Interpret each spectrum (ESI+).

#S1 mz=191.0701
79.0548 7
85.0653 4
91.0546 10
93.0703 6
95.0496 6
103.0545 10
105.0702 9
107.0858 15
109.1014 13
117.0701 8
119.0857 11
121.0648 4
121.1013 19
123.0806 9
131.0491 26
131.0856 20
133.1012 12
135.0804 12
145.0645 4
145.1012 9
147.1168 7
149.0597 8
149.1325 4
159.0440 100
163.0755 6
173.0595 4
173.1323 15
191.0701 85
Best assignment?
The ion is C11H11O3+. Eluted at 4.3 min.
Peak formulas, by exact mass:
  191.0701: C11H11O3+ precursor
  173.0595: C11H9O2+ (H2O lost)
  163.0755: C10H11O2+ (CO lost)
  159.0440: C10H7O2+ (CH4O lost)
  149.0597: C9H9O2+ (C2H2O lost)
  145.0645: C10H9O+ (CH2O2 lost)
  135.0804: C9H11O+ (C2O2 lost)
  131.0491: C9H7O+ (C2H4O2 lost)
  121.0648: C8H9O+ (C3H2O2 lost)
  119.0857: C9H11+ (C2O3 lost)
  117.0701: C9H9+ (C2H2O3 lost)
  107.0858: C8H11+ (C3O3 lost)
  105.0702: C8H9+ (C3H2O3 lost)
  103.0545: C8H7+ (C3H4O3 lost)
  95.0496: C6H7O+ (C5H4O2 lost)
  93.0703: C7H9+ (C4H2O3 lost)
  91.0546: C7H7+
  79.0548: C6H7+

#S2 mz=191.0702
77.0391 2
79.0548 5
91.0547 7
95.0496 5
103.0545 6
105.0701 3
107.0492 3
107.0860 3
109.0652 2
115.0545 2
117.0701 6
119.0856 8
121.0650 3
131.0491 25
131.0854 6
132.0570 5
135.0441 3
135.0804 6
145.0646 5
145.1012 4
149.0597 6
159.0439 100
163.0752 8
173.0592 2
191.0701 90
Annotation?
The ion is C11H11O3+. Eluted at 4.2 min.
Peak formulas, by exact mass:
  191.0701: C11H11O3+ precursor
  163.0752: C10H11O2+ (CO lost)
  159.0439: C10H7O2+ (CH4O lost)
  149.0597: C9H9O2+ (C2H2O lost)
  145.0646: C10H9O+ (CH2O2 lost)
  135.0804: C9H11O+ (C2O2 lost)
  131.0491: C9H7O+ (C2H4O2 lost)
  119.0856: C9H11+ (C2O3 lost)
  117.0701: C9H9+ (C2H2O3 lost)
  103.0545: C8H7+ (C3H4O3 lost)
  95.0496: C6H7O+ (C5H4O2 lost)
  91.0547: C7H7+
  79.0548: C6H7+

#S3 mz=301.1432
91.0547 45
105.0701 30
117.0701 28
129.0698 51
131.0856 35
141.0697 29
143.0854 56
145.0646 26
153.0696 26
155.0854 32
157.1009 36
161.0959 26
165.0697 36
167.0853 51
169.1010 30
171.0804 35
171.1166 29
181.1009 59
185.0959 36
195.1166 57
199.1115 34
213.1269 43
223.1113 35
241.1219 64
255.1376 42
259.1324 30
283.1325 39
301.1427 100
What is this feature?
The ion is C18H21O4+. Eluted at 4.4 min.
Peak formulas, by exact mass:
  301.1427: C18H21O4+ precursor
  283.1325: C18H19O3+ (H2O lost)
  259.1324: C16H19O3+ (C2H2O lost)
  255.1376: C17H19O2+ (CH2O2 lost)
  241.1219: C16H17O2+ (C2H4O2 lost)
  223.1113: C16H15O+ (C2H6O3 lost)
  213.1269: C15H17O+ (C3H4O3 lost)
  199.1115: C14H15O+
  195.1166: C15H15+
  185.0959: C13H13O+
  181.1009: C14H13+
  171.1166: C13H15+
  171.0804: C12H11O+
  169.1010: C13H13+
  167.0853: C13H11+
  165.0697: C13H9+
  161.0959: C11H13O+
  157.1009: C12H13+
  155.0854: C12H11+
  153.0696: C12H9+
  145.0646: C10H9O+
  143.0854: C11H11+
  141.0697: C11H9+
  131.0856: C10H11+
  129.0698: C10H9+
  117.0701: C9H9+
  105.0701: C8H9+
  91.0547: C7H7+

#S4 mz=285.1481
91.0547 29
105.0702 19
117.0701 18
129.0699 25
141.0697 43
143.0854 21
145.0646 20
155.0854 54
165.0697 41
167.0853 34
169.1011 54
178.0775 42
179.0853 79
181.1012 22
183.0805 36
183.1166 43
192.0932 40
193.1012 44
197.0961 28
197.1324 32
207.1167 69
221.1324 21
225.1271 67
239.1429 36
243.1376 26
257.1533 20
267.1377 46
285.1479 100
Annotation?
The ion is C18H21O3+. Eluted at 4.3 min.
Peak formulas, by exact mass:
  285.1479: C18H21O3+ precursor
  267.1377: C18H19O2+ (H2O lost)
  257.1533: C17H21O2+ (CO lost)
  243.1376: C16H19O2+ (C2H2O lost)
  239.1429: C17H19O+ (CH2O2 lost)
  225.1271: C16H17O+ (C2H4O2 lost)
  221.1324: C17H17+ (CH2O2 + H2O lost)
  207.1167: C16H15+ (C2H6O3 lost)
  197.1324: C15H17+ (C3H4O3 lost)
  197.0961: C14H13O+ (C4H8O2 lost)
  193.1012: C15H13+ (C3H8O3 lost)
  192.0932: C15H12+•
  183.1166: C14H15+
  183.0805: C13H11O+
  181.1012: C14H13+
  179.0853: C14H11+
  178.0775: C14H10+•
  169.1011: C13H13+
  167.0853: C13H11+
  165.0697: C13H9+
  155.0854: C12H11+
  145.0646: C10H9O+
  143.0854: C11H11+
  141.0697: C11H9+
  129.0699: C10H9+
  117.0701: C9H9+
  105.0702: C8H9+
  91.0547: C7H7+

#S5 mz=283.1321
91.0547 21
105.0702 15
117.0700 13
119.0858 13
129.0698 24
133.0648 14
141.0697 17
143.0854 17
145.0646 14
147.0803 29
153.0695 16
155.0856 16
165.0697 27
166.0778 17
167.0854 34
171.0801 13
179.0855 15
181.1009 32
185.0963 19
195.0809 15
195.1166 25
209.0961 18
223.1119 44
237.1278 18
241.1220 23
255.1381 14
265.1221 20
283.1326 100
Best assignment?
The ion is C18H19O3+. Eluted at 4.4 min.
Peak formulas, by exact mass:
  283.1326: C18H19O3+ precursor
  265.1221: C18H17O2+ (H2O lost)
  255.1381: C17H19O2+ (CO lost)
  241.1220: C16H17O2+ (C2H2O lost)
  237.1278: C17H17O+ (CH2O2 lost)
  223.1119: C16H15O+ (C2H4O2 lost)
  209.0961: C15H13O+ (C3H6O2 lost)
  195.1166: C15H15+ (C3H4O3 lost)
  195.0809: C14H11O+ (C4H8O2 lost)
  185.0963: C13H13O+ (C5H6O2 lost)
  181.1009: C14H13+
  179.0855: C14H11+
  171.0801: C12H11O+
  167.0854: C13H11+
  166.0778: C13H10+•
  165.0697: C13H9+
  155.0856: C12H11+
  153.0695: C12H9+
  147.0803: C10H11O+
  145.0646: C10H9O+
  143.0854: C11H11+
  141.0697: C11H9+
  133.0648: C9H9O+
  129.0698: C10H9+
  119.0858: C9H11+
  117.0700: C9H9+
  105.0702: C8H9+
  91.0547: C7H7+

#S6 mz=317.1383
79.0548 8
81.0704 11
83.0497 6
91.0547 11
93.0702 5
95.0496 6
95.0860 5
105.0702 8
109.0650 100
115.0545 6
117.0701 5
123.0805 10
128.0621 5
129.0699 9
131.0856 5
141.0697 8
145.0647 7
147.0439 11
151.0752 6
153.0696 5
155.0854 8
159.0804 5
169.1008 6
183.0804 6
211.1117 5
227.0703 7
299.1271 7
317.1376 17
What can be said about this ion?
The ion is C18H21O5+. Eluted at 4.3 min.
Peak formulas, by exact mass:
  317.1376: C18H21O5+ precursor
  299.1271: C18H19O4+ (H2O lost)
  227.0703: C14H11O3+ (C4H10O2 lost)
  211.1117: C15H15O+
  183.0804: C13H11O+
  169.1008: C13H13+
  159.0804: C11H11O+
  155.0854: C12H11+
  153.0696: C12H9+
  151.0752: C9H11O2+
  147.0439: C9H7O2+
  145.0647: C10H9O+
  141.0697: C11H9+
  131.0856: C10H11+
  129.0699: C10H9+
  123.0805: C8H11O+
  117.0701: C9H9+
  115.0545: C9H7+
  109.0650: C7H9O+
  105.0702: C8H9+
  95.0860: C7H11+
  95.0496: C6H7O+
  93.0702: C7H9+
  91.0547: C7H7+
  83.0497: C5H7O+
  81.0704: C6H9+
  79.0548: C6H7+

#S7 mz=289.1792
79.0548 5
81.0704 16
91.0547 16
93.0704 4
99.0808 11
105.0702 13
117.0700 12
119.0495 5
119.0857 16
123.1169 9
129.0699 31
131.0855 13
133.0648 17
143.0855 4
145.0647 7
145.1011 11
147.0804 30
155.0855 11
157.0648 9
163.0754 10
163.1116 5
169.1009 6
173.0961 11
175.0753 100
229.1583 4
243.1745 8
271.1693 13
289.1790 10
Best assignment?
The ion is C18H25O3+. Eluted at 4.3 min.
Peak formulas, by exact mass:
  289.1790: C18H25O3+ precursor
  271.1693: C18H23O2+ (H2O lost)
  243.1745: C17H23O+ (CH2O2 lost)
  229.1583: C16H21O+ (C2H4O2 lost)
  175.0753: C11H11O2+
  173.0961: C12H13O+
  169.1009: C13H13+
  163.1116: C11H15O+
  163.0754: C10H11O2+
  157.0648: C11H9O+
  155.0855: C12H11+
  147.0804: C10H11O+
  145.1011: C11H13+
  145.0647: C10H9O+
  143.0855: C11H11+
  133.0648: C9H9O+
  131.0855: C10H11+
  129.0699: C10H9+
  123.1169: C9H15+
  119.0857: C9H11+
  119.0495: C8H7O+
  117.0700: C9H9+
  105.0702: C8H9+
  99.0808: C6H11O+
  93.0704: C7H9+
  91.0547: C7H7+
  81.0704: C6H9+
  79.0548: C6H7+

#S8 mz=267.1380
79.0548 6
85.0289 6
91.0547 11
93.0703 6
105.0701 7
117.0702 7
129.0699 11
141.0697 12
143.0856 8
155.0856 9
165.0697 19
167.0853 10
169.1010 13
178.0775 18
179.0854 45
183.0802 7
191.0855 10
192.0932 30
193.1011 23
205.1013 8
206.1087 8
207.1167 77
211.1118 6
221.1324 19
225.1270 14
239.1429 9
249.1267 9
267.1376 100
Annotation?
The ion is C18H19O2+. Eluted at 4.3 min.
Peak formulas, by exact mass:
  267.1376: C18H19O2+ precursor
  249.1267: C18H17O+ (H2O lost)
  239.1429: C17H19O+ (CO lost)
  225.1270: C16H17O+ (C2H2O lost)
  221.1324: C17H17+ (CH2O2 lost)
  211.1118: C15H15O+ (C3H4O lost)
  207.1167: C16H15+ (C2H4O2 lost)
  206.1087: C16H14+•
  205.1013: C16H13+ (C2H6O2 lost)
  193.1011: C15H13+ (C3H6O2 lost)
  192.0932: C15H12+•
  191.0855: C15H11+ (C3H8O2 lost)
  183.0802: C13H11O+ (C5H8O lost)
  179.0854: C14H11+ (C4H8O2 lost)
  178.0775: C14H10+•
  169.1010: C13H13+ (C5H6O2 lost)
  167.0853: C13H11+
  165.0697: C13H9+
  155.0856: C12H11+
  143.0856: C11H11+
  141.0697: C11H9+
  129.0699: C10H9+
  117.0702: C9H9+
  105.0701: C8H9+
  93.0703: C7H9+
  91.0547: C7H7+
  85.0289: C4H5O2+
  79.0548: C6H7+

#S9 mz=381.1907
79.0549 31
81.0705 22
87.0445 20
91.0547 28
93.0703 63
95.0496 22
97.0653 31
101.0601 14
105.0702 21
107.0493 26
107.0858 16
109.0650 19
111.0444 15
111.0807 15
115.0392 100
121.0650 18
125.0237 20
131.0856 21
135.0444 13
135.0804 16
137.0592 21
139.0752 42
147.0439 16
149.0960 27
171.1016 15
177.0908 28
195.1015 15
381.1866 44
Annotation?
Likely formula C20H28O7 ([M+H]+, ion C20H29O7+). Eluted at 4.2 min.
Peak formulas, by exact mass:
  195.1015: C11H15O3+
  177.0908: C11H13O2+
  171.1016: C9H15O3+
  149.0960: C10H13O+
  147.0439: C9H7O2+
  139.0752: C8H11O2+
  137.0592: C8H9O2+
  135.0804: C9H11O+
  135.0444: C8H7O2+
  131.0856: C10H11+
  125.0237: C6H5O3+
  121.0650: C8H9O+
  115.0392: C5H7O3+
  111.0807: C7H11O+
  111.0444: C6H7O2+
  109.0650: C7H9O+
  107.0858: C8H11+
  107.0493: C7H7O+
  105.0702: C8H9+
  101.0601: C5H9O2+
  97.0653: C6H9O+
  95.0496: C6H7O+
  93.0703: C7H9+
  91.0547: C7H7+
  87.0445: C4H7O2+
  81.0705: C6H9+
  79.0549: C6H7+

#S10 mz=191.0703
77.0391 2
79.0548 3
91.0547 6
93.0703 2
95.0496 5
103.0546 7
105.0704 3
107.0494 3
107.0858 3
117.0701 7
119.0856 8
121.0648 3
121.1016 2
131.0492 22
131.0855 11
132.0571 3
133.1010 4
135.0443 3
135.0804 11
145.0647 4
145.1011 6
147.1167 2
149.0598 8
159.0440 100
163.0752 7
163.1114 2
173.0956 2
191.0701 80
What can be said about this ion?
The ion is C11H11O3+. Eluted at 4.4 min.
Peak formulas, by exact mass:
  191.0701: C11H11O3+ precursor
  163.0752: C10H11O2+ (CO lost)
  159.0440: C10H7O2+ (CH4O lost)
  149.0598: C9H9O2+ (C2H2O lost)
  135.0804: C9H11O+ (C2O2 lost)
  131.0492: C9H7O+ (C2H4O2 lost)
  119.0856: C9H11+ (C2O3 lost)
  117.0701: C9H9+ (C2H2O3 lost)
  103.0546: C8H7+ (C3H4O3 lost)
  95.0496: C6H7O+ (C5H4O2 lost)
  91.0547: C7H7+

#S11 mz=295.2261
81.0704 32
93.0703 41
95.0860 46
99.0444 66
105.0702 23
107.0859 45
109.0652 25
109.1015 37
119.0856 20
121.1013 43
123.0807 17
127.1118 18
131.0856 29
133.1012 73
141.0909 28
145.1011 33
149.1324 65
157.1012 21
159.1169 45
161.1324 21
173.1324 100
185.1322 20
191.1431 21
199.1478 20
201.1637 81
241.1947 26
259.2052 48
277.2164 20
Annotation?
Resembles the [M+H]+ spectrum of ilicic acid (C=C(C(=O)O)C1CCC2(C)CCCC(C)(O)C2C1, m/z 253.1798); the precursor differs by +C3H6. (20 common, 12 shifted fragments) Formula C18H30O3, [M+H]+. Treat the relationship as a lead only. Eluted at 4.5 min.
Peak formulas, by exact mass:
  277.2164: C18H29O2+ (H2O lost)
  259.2052: C18H27O+ (2 H2O lost)
  241.1947: C18H25+ (3 H2O lost)
  201.1637: C15H21+ (C3H10O3 lost)
  199.1478: C15H19+ (C3H12O3 lost)
  161.1324: C12H17+
  159.1169: C12H15+
  157.1012: C12H13+
  149.1324: C11H17+
  145.1011: C11H13+
  133.1012: C10H13+
  131.0856: C10H11+
  127.1118: C8H15O+
  123.0807: C8H11O+
  121.1013: C9H13+
  119.0856: C9H11+
  109.1015: C8H13+
  109.0652: C7H9O+
  107.0859: C8H11+
  105.0702: C8H9+
  95.0860: C7H11+
  93.0703: C7H9+
  81.0704: C6H9+

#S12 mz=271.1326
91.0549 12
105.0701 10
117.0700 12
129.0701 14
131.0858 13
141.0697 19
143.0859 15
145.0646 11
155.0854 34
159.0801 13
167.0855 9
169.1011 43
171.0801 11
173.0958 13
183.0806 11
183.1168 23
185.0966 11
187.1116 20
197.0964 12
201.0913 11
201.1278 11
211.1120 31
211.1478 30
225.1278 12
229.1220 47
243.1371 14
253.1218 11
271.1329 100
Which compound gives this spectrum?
The ion is C17H19O3+. Eluted at 4.4 min.
Peak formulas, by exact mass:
  271.1329: C17H19O3+ precursor
  253.1218: C17H17O2+ (H2O lost)
  243.1371: C16H19O2+ (CO lost)
  229.1220: C15H17O2+ (C2H2O lost)
  225.1278: C16H17O+ (CH2O2 lost)
  211.1120: C15H15O+ (C2H4O2 lost)
  201.1278: C14H17O+ (C3H2O2 lost)
  201.0913: C13H13O2+ (C4H6O lost)
  197.0964: C14H13O+ (C3H6O2 lost)
  187.1116: C13H15O+ (C4H4O2 lost)
  185.0966: C13H13O+ (C4H6O2 lost)
  183.1168: C14H15+ (C3H4O3 lost)
  183.0806: C13H11O+ (C4H8O2 lost)
  173.0958: C12H13O+ (C5H6O2 lost)
  171.0801: C12H11O+
  169.1011: C13H13+
  167.0855: C13H11+
  159.0801: C11H11O+
  155.0854: C12H11+
  145.0646: C10H9O+
  143.0859: C11H11+
  141.0697: C11H9+
  131.0858: C10H11+
  129.0701: C10H9+
  117.0700: C9H9+
  105.0701: C8H9+
  91.0549: C7H7+

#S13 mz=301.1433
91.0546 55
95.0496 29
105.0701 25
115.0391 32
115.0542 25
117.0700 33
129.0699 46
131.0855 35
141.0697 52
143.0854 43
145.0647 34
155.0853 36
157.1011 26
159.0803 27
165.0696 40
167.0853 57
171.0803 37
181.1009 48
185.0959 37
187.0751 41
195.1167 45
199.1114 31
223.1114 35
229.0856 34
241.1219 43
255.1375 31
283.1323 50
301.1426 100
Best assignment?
The ion is C18H21O4+. Eluted at 4.2 min.
Peak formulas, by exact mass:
  301.1426: C18H21O4+ precursor
  283.1323: C18H19O3+ (H2O lost)
  255.1375: C17H19O2+ (CH2O2 lost)
  241.1219: C16H17O2+ (C2H4O2 lost)
  229.0856: C14H13O3+ (C4H8O lost)
  223.1114: C16H15O+ (C2H6O3 lost)
  199.1114: C14H15O+
  195.1167: C15H15+
  187.0751: C12H11O2+
  185.0959: C13H13O+
  181.1009: C14H13+
  171.0803: C12H11O+
  167.0853: C13H11+
  165.0696: C13H9+
  159.0803: C11H11O+
  157.1011: C12H13+
  155.0853: C12H11+
  145.0647: C10H9O+
  143.0854: C11H11+
  141.0697: C11H9+
  131.0855: C10H11+
  129.0699: C10H9+
  117.0700: C9H9+
  115.0542: C9H7+
  115.0391: C5H7O3+
  105.0701: C8H9+
  95.0496: C6H7O+
  91.0546: C7H7+

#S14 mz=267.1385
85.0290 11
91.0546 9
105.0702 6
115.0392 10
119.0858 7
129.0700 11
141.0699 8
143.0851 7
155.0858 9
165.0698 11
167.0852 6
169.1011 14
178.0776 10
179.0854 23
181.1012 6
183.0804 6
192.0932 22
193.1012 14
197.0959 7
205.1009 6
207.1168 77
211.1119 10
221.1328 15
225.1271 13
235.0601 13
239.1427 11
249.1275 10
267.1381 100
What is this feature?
The ion is C18H19O2+. Eluted at 4.2 min.
Peak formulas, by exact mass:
  267.1381: C18H19O2+ precursor
  249.1275: C18H17O+ (H2O lost)
  239.1427: C17H19O+ (CO lost)
  225.1271: C16H17O+ (C2H2O lost)
  221.1328: C17H17+ (CH2O2 lost)
  211.1119: C15H15O+ (C3H4O lost)
  207.1168: C16H15+ (C2H4O2 lost)
  205.1009: C16H13+ (C2H6O2 lost)
  197.0959: C14H13O+ (C4H6O lost)
  193.1012: C15H13+ (C3H6O2 lost)
  192.0932: C15H12+•
  183.0804: C13H11O+ (C5H8O lost)
  181.1012: C14H13+ (C4H6O2 lost)
  179.0854: C14H11+ (C4H8O2 lost)
  178.0776: C14H10+•
  169.1011: C13H13+ (C5H6O2 lost)
  167.0852: C13H11+
  165.0698: C13H9+
  155.0858: C12H11+
  143.0851: C11H11+
  141.0699: C11H9+
  129.0700: C10H9+
  119.0858: C9H11+
  105.0702: C8H9+
  91.0546: C7H7+
  85.0290: C4H5O2+

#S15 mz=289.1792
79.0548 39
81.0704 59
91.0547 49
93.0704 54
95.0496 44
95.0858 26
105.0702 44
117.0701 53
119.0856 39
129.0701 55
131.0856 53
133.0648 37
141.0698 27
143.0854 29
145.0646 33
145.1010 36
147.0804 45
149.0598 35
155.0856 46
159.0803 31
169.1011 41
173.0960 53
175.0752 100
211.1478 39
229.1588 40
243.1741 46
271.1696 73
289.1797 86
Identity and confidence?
The ion is C18H25O3+. Eluted at 4.5 min.
Peak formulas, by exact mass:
  289.1797: C18H25O3+ precursor
  271.1696: C18H23O2+ (H2O lost)
  243.1741: C17H23O+ (CH2O2 lost)
  229.1588: C16H21O+ (C2H4O2 lost)
  211.1478: C16H19+ (C2H6O3 lost)
  175.0752: C11H11O2+
  173.0960: C12H13O+
  169.1011: C13H13+
  159.0803: C11H11O+
  155.0856: C12H11+
  149.0598: C9H9O2+
  147.0804: C10H11O+
  145.1010: C11H13+
  145.0646: C10H9O+
  143.0854: C11H11+
  141.0698: C11H9+
  133.0648: C9H9O+
  131.0856: C10H11+
  129.0701: C10H9+
  119.0856: C9H11+
  117.0701: C9H9+
  105.0702: C8H9+
  95.0858: C7H11+
  95.0496: C6H7O+
  93.0704: C7H9+
  91.0547: C7H7+
  81.0704: C6H9+
  79.0548: C6H7+

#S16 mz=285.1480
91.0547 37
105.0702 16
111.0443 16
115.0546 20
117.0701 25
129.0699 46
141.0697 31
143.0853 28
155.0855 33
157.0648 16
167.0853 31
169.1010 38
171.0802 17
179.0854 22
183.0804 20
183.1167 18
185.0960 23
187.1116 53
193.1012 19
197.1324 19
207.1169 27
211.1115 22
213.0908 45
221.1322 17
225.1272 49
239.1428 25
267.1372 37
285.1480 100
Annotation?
The ion is C18H21O3+. Eluted at 4.5 min.
Peak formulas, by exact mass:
  285.1480: C18H21O3+ precursor
  267.1372: C18H19O2+ (H2O lost)
  239.1428: C17H19O+ (CH2O2 lost)
  225.1272: C16H17O+ (C2H4O2 lost)
  221.1322: C17H17+ (CH2O2 + H2O lost)
  213.0908: C14H13O2+ (C4H8O lost)
  211.1115: C15H15O+ (C3H6O2 lost)
  207.1169: C16H15+ (C2H6O3 lost)
  197.1324: C15H17+ (C3H4O3 lost)
  193.1012: C15H13+ (C3H8O3 lost)
  187.1116: C13H15O+ (C5H6O2 lost)
  185.0960: C13H13O+
  183.1167: C14H15+
  183.0804: C13H11O+
  179.0854: C14H11+
  171.0802: C12H11O+
  169.1010: C13H13+
  167.0853: C13H11+
  157.0648: C11H9O+
  155.0855: C12H11+
  143.0853: C11H11+
  141.0697: C11H9+
  129.0699: C10H9+
  117.0701: C9H9+
  115.0546: C9H7+
  111.0443: C6H7O2+
  105.0702: C8H9+
  91.0547: C7H7+

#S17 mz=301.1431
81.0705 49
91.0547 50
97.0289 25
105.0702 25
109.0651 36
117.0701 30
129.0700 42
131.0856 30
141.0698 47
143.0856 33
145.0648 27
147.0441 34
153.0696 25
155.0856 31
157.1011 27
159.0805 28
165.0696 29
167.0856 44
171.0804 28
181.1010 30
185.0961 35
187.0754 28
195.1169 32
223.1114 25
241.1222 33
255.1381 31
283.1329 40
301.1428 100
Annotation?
The ion is C18H21O4+. Eluted at 4.3 min.
Peak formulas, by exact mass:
  301.1428: C18H21O4+ precursor
  283.1329: C18H19O3+ (H2O lost)
  255.1381: C17H19O2+ (CH2O2 lost)
  241.1222: C16H17O2+ (C2H4O2 lost)
  223.1114: C16H15O+ (C2H6O3 lost)
  195.1169: C15H15+
  187.0754: C12H11O2+
  185.0961: C13H13O+
  181.1010: C14H13+
  171.0804: C12H11O+
  167.0856: C13H11+
  165.0696: C13H9+
  159.0805: C11H11O+
  157.1011: C12H13+
  155.0856: C12H11+
  153.0696: C12H9+
  147.0441: C9H7O2+
  145.0648: C10H9O+
  143.0856: C11H11+
  141.0698: C11H9+
  131.0856: C10H11+
  129.0700: C10H9+
  117.0701: C9H9+
  109.0651: C7H9O+
  105.0702: C8H9+
  97.0289: C5H5O2+
  91.0547: C7H7+
  81.0705: C6H9+

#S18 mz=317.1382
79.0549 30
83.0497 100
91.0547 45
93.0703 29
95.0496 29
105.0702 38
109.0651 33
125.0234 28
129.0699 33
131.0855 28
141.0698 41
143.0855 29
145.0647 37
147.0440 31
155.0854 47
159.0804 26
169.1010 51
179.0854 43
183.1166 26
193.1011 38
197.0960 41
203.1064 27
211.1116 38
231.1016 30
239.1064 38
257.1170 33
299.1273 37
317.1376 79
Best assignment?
The ion is C18H21O5+. Eluted at 4.2 min.
Peak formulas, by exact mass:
  317.1376: C18H21O5+ precursor
  299.1273: C18H19O4+ (H2O lost)
  257.1170: C16H17O3+ (C2H4O2 lost)
  239.1064: C16H15O2+ (C2H6O3 lost)
  231.1016: C14H15O3+ (C4H6O2 lost)
  211.1116: C15H15O+
  203.1064: C13H15O2+
  197.0960: C14H13O+
  193.1011: C15H13+
  183.1166: C14H15+
  179.0854: C14H11+
  169.1010: C13H13+
  159.0804: C11H11O+
  155.0854: C12H11+
  147.0440: C9H7O2+
  145.0647: C10H9O+
  143.0855: C11H11+
  141.0698: C11H9+
  131.0855: C10H11+
  129.0699: C10H9+
  125.0234: C6H5O3+
  109.0651: C7H9O+
  105.0702: C8H9+
  95.0496: C6H7O+
  93.0703: C7H9+
  91.0547: C7H7+
  83.0497: C5H7O+
  79.0549: C6H7+

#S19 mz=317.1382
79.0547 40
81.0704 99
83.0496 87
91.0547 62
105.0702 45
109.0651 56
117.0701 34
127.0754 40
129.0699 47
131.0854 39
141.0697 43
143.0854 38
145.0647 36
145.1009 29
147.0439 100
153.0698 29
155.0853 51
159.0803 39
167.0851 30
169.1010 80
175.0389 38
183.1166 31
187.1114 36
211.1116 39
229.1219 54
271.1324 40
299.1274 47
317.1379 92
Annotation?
The ion is C18H21O5+. Eluted at 4.4 min.
Peak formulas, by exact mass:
  317.1379: C18H21O5+ precursor
  299.1274: C18H19O4+ (H2O lost)
  271.1324: C17H19O3+ (CH2O2 lost)
  229.1219: C15H17O2+ (C3H4O3 lost)
  211.1116: C15H15O+
  187.1114: C13H15O+
  183.1166: C14H15+
  175.0389: C10H7O3+
  169.1010: C13H13+
  167.0851: C13H11+
  159.0803: C11H11O+
  155.0853: C12H11+
  153.0698: C12H9+
  147.0439: C9H7O2+
  145.1009: C11H13+
  145.0647: C10H9O+
  143.0854: C11H11+
  141.0697: C11H9+
  131.0854: C10H11+
  129.0699: C10H9+
  127.0754: C7H11O2+
  117.0701: C9H9+
  109.0651: C7H9O+
  105.0702: C8H9+
  91.0547: C7H7+
  83.0496: C5H7O+
  81.0704: C6H9+
  79.0547: C6H7+

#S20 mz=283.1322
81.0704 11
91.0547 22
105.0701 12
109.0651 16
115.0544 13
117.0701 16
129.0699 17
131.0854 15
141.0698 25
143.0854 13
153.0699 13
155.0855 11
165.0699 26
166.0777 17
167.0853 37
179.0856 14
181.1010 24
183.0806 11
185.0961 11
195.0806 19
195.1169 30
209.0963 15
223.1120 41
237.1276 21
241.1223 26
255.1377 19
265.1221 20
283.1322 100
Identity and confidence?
The ion is C18H19O3+. Eluted at 4.2 min.
Peak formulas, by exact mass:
  283.1322: C18H19O3+ precursor
  265.1221: C18H17O2+ (H2O lost)
  255.1377: C17H19O2+ (CO lost)
  241.1223: C16H17O2+ (C2H2O lost)
  237.1276: C17H17O+ (CH2O2 lost)
  223.1120: C16H15O+ (C2H4O2 lost)
  209.0963: C15H13O+ (C3H6O2 lost)
  195.1169: C15H15+ (C3H4O3 lost)
  195.0806: C14H11O+ (C4H8O2 lost)
  185.0961: C13H13O+ (C5H6O2 lost)
  183.0806: C13H11O+
  181.1010: C14H13+
  179.0856: C14H11+
  167.0853: C13H11+
  166.0777: C13H10+•
  165.0699: C13H9+
  155.0855: C12H11+
  153.0699: C12H9+
  143.0854: C11H11+
  141.0698: C11H9+
  131.0854: C10H11+
  129.0699: C10H9+
  117.0701: C9H9+
  115.0544: C9H7+
  109.0651: C7H9O+
  105.0701: C8H9+
  91.0547: C7H7+
  81.0704: C6H9+

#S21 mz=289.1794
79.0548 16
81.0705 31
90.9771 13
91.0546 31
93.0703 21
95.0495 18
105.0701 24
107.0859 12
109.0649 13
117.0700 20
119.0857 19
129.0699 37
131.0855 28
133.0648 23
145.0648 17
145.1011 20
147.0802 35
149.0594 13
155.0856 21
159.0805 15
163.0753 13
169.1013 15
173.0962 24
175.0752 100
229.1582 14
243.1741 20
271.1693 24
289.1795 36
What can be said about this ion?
The ion is C18H25O3+. Eluted at 4.4 min.
Peak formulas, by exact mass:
  289.1795: C18H25O3+ precursor
  271.1693: C18H23O2+ (H2O lost)
  243.1741: C17H23O+ (CH2O2 lost)
  229.1582: C16H21O+ (C2H4O2 lost)
  175.0752: C11H11O2+
  173.0962: C12H13O+
  169.1013: C13H13+
  163.0753: C10H11O2+
  159.0805: C11H11O+
  155.0856: C12H11+
  149.0594: C9H9O2+
  147.0802: C10H11O+
  145.1011: C11H13+
  145.0648: C10H9O+
  133.0648: C9H9O+
  131.0855: C10H11+
  129.0699: C10H9+
  119.0857: C9H11+
  117.0700: C9H9+
  109.0649: C7H9O+
  107.0859: C8H11+
  105.0701: C8H9+
  95.0495: C6H7O+
  93.0703: C7H9+
  91.0546: C7H7+
  81.0705: C6H9+
  79.0548: C6H7+

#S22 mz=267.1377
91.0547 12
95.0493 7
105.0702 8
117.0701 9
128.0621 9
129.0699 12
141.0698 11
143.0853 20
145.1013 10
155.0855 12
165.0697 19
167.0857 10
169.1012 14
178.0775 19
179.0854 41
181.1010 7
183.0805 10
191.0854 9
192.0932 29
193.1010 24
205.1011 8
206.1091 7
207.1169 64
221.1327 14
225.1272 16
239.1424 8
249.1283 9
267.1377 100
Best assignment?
The ion is C18H19O2+. Eluted at 4.4 min.
Peak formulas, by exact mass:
  267.1377: C18H19O2+ precursor
  249.1283: C18H17O+ (H2O lost)
  239.1424: C17H19O+ (CO lost)
  225.1272: C16H17O+ (C2H2O lost)
  221.1327: C17H17+ (CH2O2 lost)
  207.1169: C16H15+ (C2H4O2 lost)
  206.1091: C16H14+•
  205.1011: C16H13+ (C2H6O2 lost)
  193.1010: C15H13+ (C3H6O2 lost)
  192.0932: C15H12+•
  191.0854: C15H11+ (C3H8O2 lost)
  183.0805: C13H11O+ (C5H8O lost)
  181.1010: C14H13+ (C4H6O2 lost)
  179.0854: C14H11+ (C4H8O2 lost)
  178.0775: C14H10+•
  169.1012: C13H13+ (C5H6O2 lost)
  167.0857: C13H11+
  165.0697: C13H9+
  155.0855: C12H11+
  145.1013: C11H13+
  143.0853: C11H11+
  141.0698: C11H9+
  129.0699: C10H9+
  128.0621: C10H8+•
  117.0701: C9H9+
  105.0702: C8H9+
  95.0493: C6H7O+
  91.0547: C7H7+

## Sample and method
Sample origin: Stachytarpheta cayennensis
MS platform: Q Exactive
Preparation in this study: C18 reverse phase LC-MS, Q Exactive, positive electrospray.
Latitude and longitude as deposited: 21.64 N, 158.07 W
Method: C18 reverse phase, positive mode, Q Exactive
Extract: methanol-water (4:1)
Material: plant
Study: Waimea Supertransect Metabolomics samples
